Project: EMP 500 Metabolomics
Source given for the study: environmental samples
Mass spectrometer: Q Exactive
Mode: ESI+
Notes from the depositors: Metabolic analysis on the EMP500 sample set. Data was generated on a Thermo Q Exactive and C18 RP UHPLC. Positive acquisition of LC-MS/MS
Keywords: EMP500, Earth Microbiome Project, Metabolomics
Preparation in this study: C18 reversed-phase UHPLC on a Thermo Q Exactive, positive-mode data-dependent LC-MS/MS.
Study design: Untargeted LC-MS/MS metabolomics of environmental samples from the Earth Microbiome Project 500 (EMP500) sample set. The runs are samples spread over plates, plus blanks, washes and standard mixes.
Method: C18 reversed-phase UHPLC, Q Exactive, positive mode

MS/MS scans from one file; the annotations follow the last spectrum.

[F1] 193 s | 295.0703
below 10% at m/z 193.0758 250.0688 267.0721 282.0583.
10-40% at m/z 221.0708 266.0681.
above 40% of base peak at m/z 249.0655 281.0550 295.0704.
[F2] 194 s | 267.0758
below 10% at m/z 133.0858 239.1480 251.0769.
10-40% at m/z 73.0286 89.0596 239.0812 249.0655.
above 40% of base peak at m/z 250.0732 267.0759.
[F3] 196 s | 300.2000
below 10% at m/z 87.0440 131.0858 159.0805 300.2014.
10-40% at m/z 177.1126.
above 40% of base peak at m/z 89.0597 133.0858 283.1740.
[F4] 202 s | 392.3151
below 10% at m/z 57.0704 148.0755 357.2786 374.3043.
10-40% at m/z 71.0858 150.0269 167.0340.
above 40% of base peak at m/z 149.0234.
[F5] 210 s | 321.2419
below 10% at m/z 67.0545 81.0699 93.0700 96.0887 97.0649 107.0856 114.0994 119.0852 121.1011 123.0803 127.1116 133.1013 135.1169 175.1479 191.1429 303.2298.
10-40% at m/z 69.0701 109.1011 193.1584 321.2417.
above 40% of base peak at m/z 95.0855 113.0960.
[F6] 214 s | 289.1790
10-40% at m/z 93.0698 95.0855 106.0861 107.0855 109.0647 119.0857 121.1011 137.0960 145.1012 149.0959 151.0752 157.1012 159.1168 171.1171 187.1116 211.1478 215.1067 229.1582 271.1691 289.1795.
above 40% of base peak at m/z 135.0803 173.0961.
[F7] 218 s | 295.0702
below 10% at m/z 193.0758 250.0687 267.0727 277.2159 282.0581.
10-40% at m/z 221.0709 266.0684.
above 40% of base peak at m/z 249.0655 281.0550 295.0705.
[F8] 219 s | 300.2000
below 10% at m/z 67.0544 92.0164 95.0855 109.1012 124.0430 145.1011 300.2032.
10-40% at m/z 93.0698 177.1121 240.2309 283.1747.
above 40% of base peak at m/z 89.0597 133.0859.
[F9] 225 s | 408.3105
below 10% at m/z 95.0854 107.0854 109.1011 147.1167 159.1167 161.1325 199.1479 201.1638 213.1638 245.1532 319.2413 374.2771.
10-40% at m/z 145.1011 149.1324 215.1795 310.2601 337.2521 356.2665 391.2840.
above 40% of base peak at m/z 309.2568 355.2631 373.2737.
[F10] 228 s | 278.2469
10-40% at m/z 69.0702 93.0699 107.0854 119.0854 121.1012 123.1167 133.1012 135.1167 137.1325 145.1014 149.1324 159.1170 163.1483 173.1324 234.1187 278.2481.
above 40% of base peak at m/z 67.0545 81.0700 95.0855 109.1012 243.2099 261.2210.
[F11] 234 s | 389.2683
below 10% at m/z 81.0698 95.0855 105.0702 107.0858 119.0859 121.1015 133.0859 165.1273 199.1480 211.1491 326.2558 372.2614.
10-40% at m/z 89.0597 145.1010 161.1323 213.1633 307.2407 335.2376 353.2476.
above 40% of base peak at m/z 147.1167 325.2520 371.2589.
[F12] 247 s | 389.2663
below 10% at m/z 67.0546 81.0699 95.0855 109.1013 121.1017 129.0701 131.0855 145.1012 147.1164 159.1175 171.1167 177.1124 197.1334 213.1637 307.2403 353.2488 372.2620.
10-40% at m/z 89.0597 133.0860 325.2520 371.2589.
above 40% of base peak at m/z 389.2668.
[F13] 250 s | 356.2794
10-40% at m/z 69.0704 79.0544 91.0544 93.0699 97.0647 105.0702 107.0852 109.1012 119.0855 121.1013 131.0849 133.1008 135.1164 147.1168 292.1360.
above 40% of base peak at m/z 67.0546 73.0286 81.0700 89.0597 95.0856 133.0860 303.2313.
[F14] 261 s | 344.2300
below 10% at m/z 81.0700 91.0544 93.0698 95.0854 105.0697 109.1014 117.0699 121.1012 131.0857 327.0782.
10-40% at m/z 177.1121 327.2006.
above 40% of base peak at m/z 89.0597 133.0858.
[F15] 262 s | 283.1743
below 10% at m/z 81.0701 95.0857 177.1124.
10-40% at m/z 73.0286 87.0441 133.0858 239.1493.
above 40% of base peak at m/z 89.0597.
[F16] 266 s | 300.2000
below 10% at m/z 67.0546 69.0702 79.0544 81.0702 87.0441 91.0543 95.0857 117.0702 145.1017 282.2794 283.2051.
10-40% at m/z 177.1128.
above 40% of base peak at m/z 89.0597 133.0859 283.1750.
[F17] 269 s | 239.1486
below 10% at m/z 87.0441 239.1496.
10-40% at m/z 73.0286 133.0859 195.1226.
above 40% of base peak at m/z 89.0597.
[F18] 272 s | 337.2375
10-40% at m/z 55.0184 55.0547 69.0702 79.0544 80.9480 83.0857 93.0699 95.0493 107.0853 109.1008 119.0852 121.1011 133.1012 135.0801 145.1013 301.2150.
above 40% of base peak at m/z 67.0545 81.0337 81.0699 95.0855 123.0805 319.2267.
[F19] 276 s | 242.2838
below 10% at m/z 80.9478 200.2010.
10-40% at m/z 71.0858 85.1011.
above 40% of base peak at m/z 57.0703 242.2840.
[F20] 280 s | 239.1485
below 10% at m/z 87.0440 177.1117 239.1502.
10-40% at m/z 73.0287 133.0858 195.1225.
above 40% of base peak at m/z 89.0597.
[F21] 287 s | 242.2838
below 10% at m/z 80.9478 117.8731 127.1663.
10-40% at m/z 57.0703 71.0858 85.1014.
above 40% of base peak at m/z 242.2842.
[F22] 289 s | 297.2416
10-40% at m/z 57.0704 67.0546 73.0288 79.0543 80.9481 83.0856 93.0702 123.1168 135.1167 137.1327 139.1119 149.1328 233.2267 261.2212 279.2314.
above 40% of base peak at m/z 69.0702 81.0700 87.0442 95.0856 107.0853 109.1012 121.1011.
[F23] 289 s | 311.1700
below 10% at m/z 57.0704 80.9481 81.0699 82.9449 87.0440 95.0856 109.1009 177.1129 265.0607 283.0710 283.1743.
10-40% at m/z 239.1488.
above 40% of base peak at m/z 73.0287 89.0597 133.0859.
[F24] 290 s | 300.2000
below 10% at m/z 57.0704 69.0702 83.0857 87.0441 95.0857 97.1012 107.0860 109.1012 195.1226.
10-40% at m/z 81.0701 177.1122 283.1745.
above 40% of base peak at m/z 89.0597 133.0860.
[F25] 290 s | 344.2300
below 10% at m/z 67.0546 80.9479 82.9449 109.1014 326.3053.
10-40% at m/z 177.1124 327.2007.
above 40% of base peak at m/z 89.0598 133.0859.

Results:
F1 (295.0703): Composition C16H11N2O4+; not identified further.
Peak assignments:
m/z 193.0758 C13H9N2+
m/z 221.0708 C14H9N2O+ (C2H2O3 lost)
m/z 249.0655 C15H9N2O2+ (CH2O2 lost)
m/z 266.0681 C15H10N2O3+•
m/z 281.0550 C15H9N2O4+ (CH2 lost)
m/z 295.0704 C16H11N2O4+ (precursor)
F2 (267.0758): C15H11N2O3+; most likely C15H10N2O3 as [M+H]+. No structure assigned.
Peak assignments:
m/z 73.0286 C3H5O2+
m/z 239.0812 C14H11N2O2+ (CO lost)
m/z 249.0655 C15H9N2O2+ (H2O lost)
m/z 250.0732 C15H10N2O2+•
m/z 267.0759 C15H11N2O3+ (precursor)
Chance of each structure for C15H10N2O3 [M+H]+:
COc1ccc2c3cc[n+]([O-])c4ccc(=O)n(c2c1)c34 (4%)
2,12-dihydroxybenzimidazolo[2,1-a]isoquinolin-3-one, O=c1cc2ccn3c4ccccc4n(O)c3c-2cc1O (4%)
[O-][n+]1c2c(O)cccc2cc2c1c1ccccc1n2O (in silico) (3%)
not listed (89%)
F3 (300.2000): [M+NH4]+ of C12H26O7: Hexaethylene glycol, OCCOCCOCCOCCOCCOCCO.
Peak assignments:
m/z 87.0440 C4H7O2+
m/z 89.0597 C4H9O2+ (*CCOCCO)
m/z 131.0858 C10H11+
m/z 133.0858 C6H13O3+ (*CCOCCOCCO)
m/z 159.0805 C11H11O+
m/z 283.1740 C12H27O7+ (NH3 lost)
m/z 300.2014 C12H30NO7+ (precursor)
Chance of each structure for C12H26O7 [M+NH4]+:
Hexaethylene glycol, OCCOCCOCCOCCOCCOCCO (92%)
not listed (8%)
F4 (392.3151): Composition C24H42NO3+; not identified further.
Peak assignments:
m/z 57.0704 C4H9+
m/z 71.0858 C5H11+
m/z 149.0234 C8H5O3+
m/z 357.2786 C24H37O2+ (H2O + NH3 lost)
m/z 374.3043 C24H40NO2+ (H2O lost)
F5 (321.2419): Composition C20H33O3+; not identified further.
Peak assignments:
m/z 67.0545 C5H7+
m/z 69.0701 C5H9+
m/z 81.0699 C6H9+
m/z 93.0700 C7H9+
m/z 95.0855 C7H11+
m/z 107.0856 C8H11+
m/z 109.1011 C8H13+
m/z 113.0960 C7H13O+
m/z 119.0852 C9H11+
m/z 121.1011 C9H13+
m/z 123.0803 C8H11O+
m/z 133.1013 C10H13+
m/z 135.1169 C10H15+
m/z 175.1479 C13H19+
m/z 191.1429 C13H19O+
m/z 193.1584 C13H21O+
m/z 321.2417 C20H33O3+ (precursor)
F6 (289.1790): Composition C18H25O3+; not identified further.
Peak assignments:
m/z 93.0698 C7H9+
m/z 95.0855 C7H11+
m/z 107.0855 C8H11+
m/z 109.0647 C7H9O+
m/z 119.0857 C9H11+
m/z 121.1011 C9H13+
m/z 135.0803 C9H11O+
m/z 137.0960 C9H13O+
m/z 145.1012 C11H13+
m/z 149.0959 C10H13O+
m/z 151.0752 C9H11O2+
m/z 157.1012 C12H13+
m/z 159.1168 C12H15+
m/z 171.1171 C13H15+
m/z 173.0961 C12H13O+
m/z 187.1116 C13H15O+
m/z 211.1478 C16H19+ (C2H6O3 lost)
m/z 215.1067 C14H15O2+ (C4H10O lost)
m/z 229.1582 C16H21O+ (C2H4O2 lost)
m/z 271.1691 C18H23O2+ (H2O lost)
m/z 289.1795 C18H25O3+ (precursor)
F7 (295.0702): Composition C16H11N2O4+; not identified further.
Peak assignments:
m/z 193.0758 C13H9N2+
m/z 221.0709 C14H9N2O+ (C2H2O3 lost)
m/z 249.0655 C15H9N2O2+ (CH2O2 lost)
m/z 266.0684 C15H10N2O3+•
m/z 281.0550 C15H9N2O4+ (CH2 lost)
m/z 295.0705 C16H11N2O4+ (precursor)
F8 (300.2000): [M+NH4]+ of C12H26O7: Hexaethylene glycol, OCCOCCOCCOCCOCCOCCO.
Peak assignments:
m/z 89.0597 C4H9O2+ (*CCOCCO)
m/z 93.0698 C7H9+
m/z 133.0859 C6H13O3+ (*CCOCCOCCO)
m/z 145.1011 C11H13+
m/z 283.1747 C12H27O7+ (NH3 lost)
m/z 300.2032 C12H30NO7+ (precursor)
Chance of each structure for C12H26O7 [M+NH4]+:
Hexaethylene glycol, OCCOCCOCCOCCOCCOCCO (91%)
not listed (9%)
F9 (408.3105): Level 3: C24H38O4 | [M+NH4]+ | 12-Ketolithocholic acid or isomer | CC(CCC(=O)O)C1CCC2C3CCC4CC(O)CCC4(C)C3CC(=O)C12C.
Peak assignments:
m/z 95.0854 C7H11+
m/z 107.0854 C8H11+
m/z 109.1011 C8H13+
m/z 145.1011 C11H13+
m/z 147.1167 C11H15+
m/z 149.1324 C11H17+
m/z 159.1167 C12H15+
m/z 161.1325 C12H17+
m/z 199.1479 C15H19+
m/z 201.1638 C15H21+
m/z 213.1638 C16H21+
m/z 215.1795 C16H23+
m/z 309.2568 C23H33+ (CH9NO4 lost)
m/z 337.2521 C24H33O+ (H9NO3 lost)
m/z 355.2631 C24H35O2+ (2 H2O + NH3 lost)
m/z 373.2737 C24H37O3+ (H2O + NH3 lost)
m/z 391.2840 C24H39O4+ (NH3 lost)
F10 (278.2469): Composition C18H32NO+; not identified further. Likely class: Fatty Acyls.
Peak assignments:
m/z 67.0545 C5H7+
m/z 69.0702 C5H9+
m/z 81.0700 C6H9+
m/z 93.0699 C7H9+
m/z 95.0855 C7H11+
m/z 107.0854 C8H11+
m/z 109.1012 C8H13+
m/z 119.0854 C9H11+
m/z 121.1012 C9H13+
m/z 123.1167 C9H15+
m/z 133.1012 C10H13+
m/z 135.1167 C10H15+
m/z 137.1325 C10H17+
m/z 145.1014 C11H13+
m/z 149.1324 C11H17+
m/z 163.1483 C12H19+
m/z 243.2099 C18H27+ (H2O + NH3 lost)
m/z 261.2210 C18H29O+ (NH3 lost)
m/z 278.2481 C18H32NO+ (precursor)
F11 (389.2683): Composition C24H37O4+; not identified further.
Peak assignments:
m/z 81.0698 C6H9+
m/z 95.0855 C7H11+
m/z 105.0702 C8H9+
m/z 107.0858 C8H11+
m/z 119.0859 C9H11+
m/z 121.1015 C9H13+
m/z 145.1010 C11H13+
m/z 147.1167 C11H15+
m/z 161.1323 C12H17+
m/z 165.1273 C11H17O+
m/z 199.1480 C15H19+
m/z 211.1491 C16H19+
m/z 213.1633 C16H21+
m/z 307.2407 C23H31+ (CH6O4 lost)
m/z 325.2520 C23H33O+ (CH2O2 + H2O lost)
m/z 335.2376 C24H31O+ (3 H2O lost)
m/z 353.2476 C24H33O2+ (2 H2O lost)
m/z 371.2589 C24H35O3+ (H2O lost)
F12 (389.2663): C24H37O4+; most likely C24H36O4 as [M+H]+. No structure assigned.
Peak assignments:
m/z 67.0546 C5H7+
m/z 81.0699 C6H9+
m/z 95.0855 C7H11+
m/z 109.1013 C8H13+
m/z 121.1017 C9H13+
m/z 129.0701 C10H9+
m/z 131.0855 C10H11+
m/z 145.1012 C11H13+
m/z 147.1164 C11H15+
m/z 159.1175 C12H15+
m/z 171.1167 C13H15+
m/z 197.1334 C15H17+
m/z 213.1637 C16H21+
m/z 325.2520 C23H33O+ (CH2O2 + H2O lost)
m/z 353.2488 C24H33O2+ (2 H2O lost)
m/z 371.2589 C24H35O3+ (H2O lost)
m/z 389.2668 C24H37O4+ (precursor)
Chance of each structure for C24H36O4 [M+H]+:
3,12-Diketocholanic acid, CC(CCC(=O)O)C1CCC2C3CCC4CC(=O)CCC4(C)C3CC(=O)C12C (33%)
CC(CCC(=O)O)C1CCC2C3CCC4CCCC(=O)C4(C)C3CC(=O)C12C (6%)
3beta-Hydroxy-19-oxochol-5-en-24-oic Acid, CC(CCC(=O)O)C1CCC2C3CC=C4CC(O)CCC4(C=O)C3CCC12C (5%)
not listed (56%)
F13 (356.2794): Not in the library, but it fragments like rosiptor (C=C1CCC2C(CN)C(C3(C)CCC(O)CC3CO)CCC12C) offset by +34.0055 = +H2O2. So [M+H]+ of C20H37NO4. Treat the relationship as a lead only.
Peak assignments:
m/z 67.0546 C5H7+
m/z 69.0704 C5H9+
m/z 79.0544 C6H7+
m/z 81.0700 C6H9+
m/z 91.0544 C7H7+
m/z 93.0699 C7H9+
m/z 95.0856 C7H11+
m/z 97.0647 C6H9O+
m/z 105.0702 C8H9+
m/z 107.0852 C8H11+
m/z 109.1012 C8H13+
m/z 119.0855 C9H11+
m/z 121.1013 C9H13+
m/z 131.0849 C10H11+
m/z 133.1008 C10H13+
m/z 135.1164 C10H15+
m/z 147.1168 C11H15+
F14 (344.2300): [M+NH4]+ of C14H30O8: heptaethylene glycol, OCCOCCOCCOCCOCCOCCOCCO.
Peak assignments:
m/z 81.0700 C6H9+
m/z 89.0597 C4H9O2+ (*CCOCCO)
m/z 93.0698 C7H9+
m/z 117.0699 C9H9+
m/z 133.0858 C6H13O3+ (*CCOCCOCCO)
m/z 177.1121 C8H17O4+ (*CCOCCOCCOCCO)
m/z 327.2006 C14H31O8+ (NH3 lost)
Chance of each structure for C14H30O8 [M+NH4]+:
heptaethylene glycol, OCCOCCOCCOCCOCCOCCOCCO (92%)
not listed (8%)
F15 (283.1743): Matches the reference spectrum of Hexaethylene glycol. Formula C12H26O7, ion [M+H]+, structure OCCOCCOCCOCCOCCOCCO. Possibly an in-source product of F16.
Peak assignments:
m/z 87.0441 C4H7O2+
m/z 89.0597 C4H9O2+ (*CCOCCO)
m/z 133.0858 C6H13O3+ (*CCOCCOCCO)
m/z 177.1124 C8H17O4+ (*CCOCCOCCOCCO)
m/z 239.1493 C10H23O6+ (C2H4O lost)
F16 (300.2000): [M+NH4]+ of C12H26O7: Hexaethylene glycol, OCCOCCOCCOCCOCCOCCO.
Peak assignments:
m/z 87.0441 C4H7O2+
m/z 89.0597 C4H9O2+ (*CCOCCO)
m/z 95.0857 C7H11+
m/z 133.0859 C6H13O3+ (*CCOCCOCCO)
m/z 283.1750 C12H27O7+ (NH3 lost)
Chance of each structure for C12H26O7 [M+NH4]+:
Hexaethylene glycol, OCCOCCOCCOCCOCCOCCO (91%)
not listed (9%)
F17 (239.1486): Composition C10H23O6+; not identified further. Likely class: Organooxygen compounds. May be an in-source fragment.
Peak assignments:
m/z 73.0286 C3H5O2+
m/z 87.0441 C4H7O2+
m/z 89.0597 C4H9O2+
m/z 133.0859 C6H13O3+
m/z 195.1226 C8H19O5+ (C2H4O lost)
m/z 239.1496 C10H23O6+ (precursor)
F18 (337.2375): C20H33O4+; most likely C20H32O4 as [M+H]+. No structure assigned.
Peak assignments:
m/z 55.0184 C3H3O+
m/z 55.0547 C4H7+
m/z 67.0545 C5H7+
m/z 69.0702 C5H9+
m/z 79.0544 C6H7+
m/z 81.0337 C5H5O+
m/z 81.0699 C6H9+
m/z 83.0857 C6H11+
m/z 93.0699 C7H9+
m/z 95.0493 C6H7O+
m/z 95.0855 C7H11+
m/z 107.0853 C8H11+
m/z 109.1008 C8H13+
m/z 119.0852 C9H11+
m/z 121.1011 C9H13+
m/z 123.0805 C8H11O+
m/z 133.1012 C10H13+
m/z 135.0801 C9H11O+
m/z 145.1013 C11H13+
m/z 301.2150 C20H29O2+ (2 H2O lost)
m/z 319.2267 C20H31O3+ (H2O lost)
F19 (242.2838): Composition C16H36N+; not identified further.
Peak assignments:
m/z 57.0703 C4H9+
m/z 71.0858 C5H11+
m/z 85.1011 C6H13+
m/z 242.2840 C16H36N+ (precursor)
F20 (239.1485): Composition C10H23O6+; not identified further. Likely class: Organooxygen compounds.
Peak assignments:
m/z 73.0287 C3H5O2+
m/z 87.0440 C4H7O2+
m/z 89.0597 C4H9O2+
m/z 133.0858 C6H13O3+
m/z 195.1225 C8H19O5+ (C2H4O lost)
m/z 239.1502 C10H23O6+ (precursor)
F21 (242.2838): Composition C16H36N+; not identified further.
Peak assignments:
m/z 57.0703 C4H9+
m/z 71.0858 C5H11+
m/z 85.1014 C6H13+
m/z 242.2842 C16H36N+ (precursor)
F22 (297.2416): C18H33O3+; most likely C18H32O3 as [M+H]+. No structure assigned.
Peak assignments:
m/z 57.0704 C4H9+
m/z 67.0546 C5H7+
m/z 69.0702 C5H9+
m/z 73.0288 C3H5O2+
m/z 79.0543 C6H7+
m/z 81.0700 C6H9+
m/z 83.0856 C6H11+
m/z 87.0442 C4H7O2+
m/z 93.0702 C7H9+
m/z 95.0856 C7H11+
m/z 107.0853 C8H11+
m/z 109.1012 C8H13+
m/z 121.1011 C9H13+
m/z 123.1168 C9H15+
m/z 135.1167 C10H15+
m/z 137.1327 C10H17+
m/z 139.1119 C9H15O+
m/z 149.1328 C11H17+
m/z 233.2267 C17H29+ (CH2O2 + H2O lost)
m/z 261.2212 C18H29O+ (2 H2O lost)
m/z 279.2314 C18H31O2+ (H2O lost)
F23 (311.1700): C13H27O8+; most likely C13H26O8 as [M+H]+. No structure assigned.
Peak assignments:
m/z 73.0287 C3H5O2+
m/z 81.0699 C6H9+
m/z 89.0597 C4H9O2+
m/z 133.0859 C6H13O3+
m/z 177.1129 C8H17O4+
m/z 239.1488 C10H23O6+ (C3H4O2 lost)
m/z 283.1743 C12H27O7+ (CO lost)
Chance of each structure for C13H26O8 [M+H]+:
O=COCCOCCOCCOCCOCCOCCO (57%)
O=C(O)CCOCCOCCOCCOCCOCCO (3%)
not listed (40%)
F24 (300.2000): [M+NH4]+ of C12H26O7: Hexaethylene glycol, OCCOCCOCCOCCOCCOCCO.
Peak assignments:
m/z 57.0704 C4H9+
m/z 69.0702 C5H9+
m/z 81.0701 C6H9+
m/z 83.0857 C6H11+
m/z 89.0597 C4H9O2+ (*CCOCCO)
m/z 95.0857 C7H11+
m/z 97.1012 C7H13+
m/z 109.1012 C8H13+
m/z 133.0860 C6H13O3+ (*CCOCCOCCO)
m/z 195.1226 C8H19O5+ (*OCCOCCOCCOCCO)
m/z 283.1745 C12H27O7+ (NH3 lost)
Chance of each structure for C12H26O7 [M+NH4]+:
Hexaethylene glycol, OCCOCCOCCOCCOCCOCCO (91%)
not listed (9%)
F25 (344.2300): [M+NH4]+ of C14H30O8: heptaethylene glycol, OCCOCCOCCOCCOCCOCCOCCO.
Peak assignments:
m/z 89.0598 C4H9O2+ (*CCOCCO)
m/z 133.0859 C6H13O3+ (*CCOCCOCCO)
m/z 177.1124 C8H17O4+ (*CCOCCOCCOCCO)
m/z 327.2007 C14H31O8+ (NH3 lost)
Chance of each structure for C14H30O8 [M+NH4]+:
heptaethylene glycol, OCCOCCOCCOCCOCCOCCOCCO (94%)
not listed (6%)
